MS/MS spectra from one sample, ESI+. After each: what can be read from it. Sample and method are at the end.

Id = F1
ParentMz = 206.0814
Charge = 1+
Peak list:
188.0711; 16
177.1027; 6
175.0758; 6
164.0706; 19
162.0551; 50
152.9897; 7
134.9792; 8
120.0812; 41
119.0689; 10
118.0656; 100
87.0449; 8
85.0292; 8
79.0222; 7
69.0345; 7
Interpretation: Likely formula C11H11NO3 ([M+H]+, ion C11H12NO3+). Confidence 0.92. Eluted at 2.7 min.
Peaks: m/z 69.0345 C4H5O+ | m/z 85.0292 C4H5O2+ | m/z 87.0449 C4H7O2+ | m/z 118.0656 C8H8N+ | m/z 120.0812 C8H10N+ | m/z 162.0551 C9H8NO2+ | m/z 164.0706 C9H10NO2+ | m/z 188.0711 C11H10NO2+

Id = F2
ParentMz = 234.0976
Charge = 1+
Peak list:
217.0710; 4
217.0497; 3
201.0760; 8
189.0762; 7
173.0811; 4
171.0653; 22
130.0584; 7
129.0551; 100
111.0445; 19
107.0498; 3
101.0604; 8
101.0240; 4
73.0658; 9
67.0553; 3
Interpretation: Likely formula C9H12O6 ([M+NH4]+, ion C9H16NO6+). Confidence 0.91. Eluted at 2.7 min.
Peaks: m/z 73.0658 C4H9O+ | m/z 101.0604 C5H9O2+ | m/z 111.0445 C6H7O2+ | m/z 129.0551 C6H9O3+ | m/z 171.0653 C8H11O4+ | m/z 189.0762 C8H13O5+ | m/z 217.0710 C9H13O6+

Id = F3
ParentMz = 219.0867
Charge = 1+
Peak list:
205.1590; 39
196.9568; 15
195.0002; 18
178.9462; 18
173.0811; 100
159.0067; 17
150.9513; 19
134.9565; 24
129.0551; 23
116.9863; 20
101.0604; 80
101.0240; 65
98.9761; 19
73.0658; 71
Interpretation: Composition C9H15O6+; not identified further. Confidence 0.95. Eluted at 2.8 min.
Peaks: m/z 73.0658 C4H9O+ | m/z 101.0240 C4H5O3+ | m/z 101.0604 C5H9O2+ | m/z 129.0551 C6H9O3+ | m/z 173.0811 C8H13O4+

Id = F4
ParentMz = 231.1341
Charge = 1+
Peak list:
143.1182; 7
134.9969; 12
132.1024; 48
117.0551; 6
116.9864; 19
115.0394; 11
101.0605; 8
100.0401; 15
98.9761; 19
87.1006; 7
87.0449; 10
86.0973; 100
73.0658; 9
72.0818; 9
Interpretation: Likely formula C10H18N2O4 ([M+H]+, ion C10H19N2O4+). Class: Carboxylic acids and derivatives. Confidence 0.91. Eluted at 2.8 min.
Peaks: m/z 72.0818 C4H10N+ | m/z 73.0658 C4H9O+ | m/z 86.0973 C5H12N+ | m/z 87.0449 C4H7O2+ | m/z 100.0401 C4H6NO2+ | m/z 101.0605 C5H9O2+ | m/z 115.0394 C5H7O3+ | m/z 117.0551 C5H9O3+ | m/z 132.1024 C6H14NO2+ | m/z 143.1182 C7H15N2O+

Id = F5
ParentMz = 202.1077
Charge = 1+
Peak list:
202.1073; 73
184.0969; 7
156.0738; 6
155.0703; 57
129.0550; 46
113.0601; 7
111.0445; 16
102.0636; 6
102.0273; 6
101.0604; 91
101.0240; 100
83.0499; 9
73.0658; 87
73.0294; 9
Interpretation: Level 4: C9H16NO4+. Eluted at 2.9 min.
Peaks: m/z 73.0294 C3H5O2+ | m/z 73.0658 C4H9O+ | m/z 83.0499 C5H7O+ | m/z 101.0240 C4H5O3+ | m/z 101.0604 C5H9O2+ | m/z 111.0445 C6H7O2+ | m/z 113.0601 C6H9O2+ | m/z 129.0550 C6H9O3+ | m/z 155.0703 C8H11O3+ | m/z 184.0969 C9H14NO3+ | m/z 202.1073 C9H16NO4+ precursor

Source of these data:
Source: Fusarium fujikuroi
Mass spectrometer: Q Exactive
Sample: material: culture extract; medium: low-nitrogen ICI medium (6 mM NH4NO3); treatment: conditioned medium of R. solanacearum ΔrmyA mutant (no ralsolamycin)
Data set: Fusarium
Keywords: Co-Culture 10% ICI 100% ICI
